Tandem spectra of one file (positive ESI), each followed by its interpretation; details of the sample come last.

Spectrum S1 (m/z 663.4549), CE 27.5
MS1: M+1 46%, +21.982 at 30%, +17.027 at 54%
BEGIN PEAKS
495.267(1000) "C30H40O4P+ (loss of C12H24)"
551.330(410) "C34H48O4P+ (loss of C8H16)"
439.204(265) "C26H32O4P+"
555.324(112)
607.392(84) "C38H56O4P+ (loss of C4H8)"
97.007(76)
383.141(57)
55.030(45)
57.071(43)
611.387(41)
499.261(37)
END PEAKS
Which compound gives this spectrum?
Tris(2,4-di-tert-butylphenyl)phosphate, C42H63O4P, [M+H]+, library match (level 2). SMILES c1(OP(=O)(Oc2ccc(C(C)(C)C)cc2C(C)(C)C)Oc2ccc(C(C)(C)C)cc2C(C)(C)C)ccc(C(C)(C)C)cc1C(C)(C)C A positional isomer or stereoisomer could give the same spectrum. (Organic acids and derivatives / Organic phosphoric acids and derivatives). RT 18.5 min.

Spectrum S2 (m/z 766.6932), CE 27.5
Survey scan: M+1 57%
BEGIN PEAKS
493.426(1000) "C31H57O4+"
521.457(814) "C33H61O4+"
523.474(549) "C33H63O4+"
95.086(491) "C7H11+"
495.441(412) "C31H59O4+"
57.071(362) "C4H9+"
109.102(361) "C8H13+"
81.071(351) "C6H9+"
71.086(338) "C5H11+"
97.007(269)
85.102(237) "C6H13+"
83.086(233) "C6H11+"
97.102(229) "C7H13+"
123.117(193) "C9H15+"
END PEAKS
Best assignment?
Composition C47H92NO6+; not identified further. Likely class: Glycerolipids. RT 18.6 min.

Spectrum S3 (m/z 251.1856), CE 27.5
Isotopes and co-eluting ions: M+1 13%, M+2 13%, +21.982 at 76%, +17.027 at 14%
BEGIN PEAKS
59.050(1000) "C3H7O+ (loss of C9H20O4)"
98.985(783)
101.097(348) "C6H13O+ (loss of C6H14O4)"
117.091(214) "C6H13O2+ (loss of C6H14O3)"
159.042(203)
89.060(105) "C4H9O2+ (loss of C8H18O3)"
66.066(87)
149.024(85)
57.034(72) "C3H5O+ (loss of C9H22O4)"
153.070(72)
83.086(58) "C6H11+ (loss of C6H16O5)"
95.050(49) "C6H7O+ (loss of C6H20O4)"
233.036(49)
75.045(42) "C3H7O2+ (loss of C9H20O3)"
END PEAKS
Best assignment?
Ion C12H27O5+, likely [M+H]+ of C12H26O5; structure open. Likely class: Organooxygen compounds. RT 18.6 min.
Chance of each structure for C12H26O5 [M+H]+: Tetrapropylene glycol, CC(O)COC(C)COC(C)COC(C)CO (31%); 1-[2-[2-(2-hydroxypropoxy)propoxy]propoxy]propan-2-ol, CC(O)COCC(C)OCC(C)OCC(C)O (6%); 3-[3-[3-(3-hydroxypropoxy)propoxy]propoxy]propan-1-ol, OCCCOCCCOCCCOCCCO (5%); CC(O)COC(C)COCC(C)OCC(C)O (3%); other (55%)

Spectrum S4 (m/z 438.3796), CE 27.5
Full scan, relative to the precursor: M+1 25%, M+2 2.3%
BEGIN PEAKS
133.086(1000)
89.060(974)
239.149(615) "C10H23O6+ (loss of C13H29N)"
97.007(182)
80.949(168)
177.112(168)
149.117(154) "C7H17O3+"
90.977(146)
158.964(106)
151.097(106) "C6H15O4+"
216.923(88)
107.071(83) "C4H11O3+"
195.123(68) "C8H19O5+"
107.967(57)
END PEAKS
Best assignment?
Ion C23H52NO6+, likely [M+NH4]+ of C23H48O6; structure open. Likely class: Organooxygen compounds. RT 18.6 min.
Chance of each structure for C23H48O6 [M+NH4]+: 2-[2-[2-[2-(2-tridecoxyethoxy)ethoxy]ethoxy]ethoxy]ethanol, CCCCCCCCCCCCCOCCOCCOCCOCCOCCO (30%); CCCCCCCCCCCC(C)OCCOCCOCCOCCOCCO (in silico) (7%); other (63%)

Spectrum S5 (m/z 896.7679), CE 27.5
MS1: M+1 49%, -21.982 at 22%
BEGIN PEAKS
95.086(1000) "C7H11+"
81.071(937) "C6H9+"
547.473(847) "C35H63O4+"
121.102(801) "C9H13+"
625.520(782)
226.952(633)
67.055(622) "C5H7+"
135.117(550) "C10H15+"
83.086(504) "C6H11+"
69.071(485) "C5H9+"
97.102(365) "C7H13+"
109.102(362) "C8H13+"
237.222(345) "C16H29O+"
216.923(344)
END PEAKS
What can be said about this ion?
Lipid: TG 54:6 (C57H98O6, [M+NH4]+). Only the total of carbons and double bonds is known. RT 18.6 min.

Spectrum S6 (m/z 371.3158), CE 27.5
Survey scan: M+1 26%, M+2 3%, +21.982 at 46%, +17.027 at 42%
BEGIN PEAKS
147.065(1000) "C6H11O4+"
129.055(966) "C6H9O3+"
101.060(416) "C5H9O2+"
111.045(379) "C6H7O2+"
71.086(361) "C5H11+"
171.102(322)
91.058(243)
57.071(228) "C4H9+"
97.008(227)
189.112(122)
329.084(108)
285.011(83)
268.264(81)
107.967(65)
END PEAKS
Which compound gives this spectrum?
Formula C22H42O4, ion [M+H]+. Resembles Di(2-ethylhexyl) adipate (C(CC)CC(CC)COC(=O)CCCCC(=O)OCC(CC)CCCC) but not peak for peak; possibly an isomer. Compound class: Lipids and lipid-like molecules / Fatty Acyls. RT 18.7 min.

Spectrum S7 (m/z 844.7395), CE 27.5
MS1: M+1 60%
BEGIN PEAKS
573.489(1000) "C37H65O4+"
95.086(707) "C7H11+"
547.473(687) "C35H63O4+"
81.071(678) "C6H9+"
549.489(528) "C35H65O4+"
121.102(485) "C9H13+"
135.117(418) "C10H15+"
109.102(417) "C8H13+"
83.086(400) "C6H11+"
571.473(376) "C37H63O4+"
67.055(369) "C5H7+"
69.071(313) "C5H9+"
123.117(284) "C9H15+"
97.102(271) "C7H13+"
END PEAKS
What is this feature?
triacylglycerol; TG 50:4; C53H94O6; [M+NH4]+. RT 18.7 min.

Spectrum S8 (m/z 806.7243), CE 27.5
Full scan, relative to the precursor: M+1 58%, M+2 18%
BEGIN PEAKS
535.473(1000) "C34H63O4+"
547.473(377) "C35H63O4+"
81.071(348) "C6H9+"
95.086(335) "C7H11+"
521.458(328) "C33H61O4+"
561.489(295) "C36H65O4+"
83.086(242) "C6H11+"
97.102(228) "C7H13+"
135.117(219) "C10H15+"
109.102(208) "C8H13+"
69.071(191) "C5H9+"
71.086(187) "C5H11+"
121.102(186) "C9H13+"
237.222(177) "C16H29O+"
END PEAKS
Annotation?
Level 3: TG 47:2 | C50H92O6 | [M+NH4]+. Only the total of carbons and double bonds is known. RT 18.7 min.

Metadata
Organism: Homo sapiens
Acquired on: Thermo Q Exactive Orbitrap
Strain: TERT-hWA
Material: Adipocyte spheroids
Time: day 6
Extract: hexane phase
Treatment: adipogenic differentiation cocktail
Method: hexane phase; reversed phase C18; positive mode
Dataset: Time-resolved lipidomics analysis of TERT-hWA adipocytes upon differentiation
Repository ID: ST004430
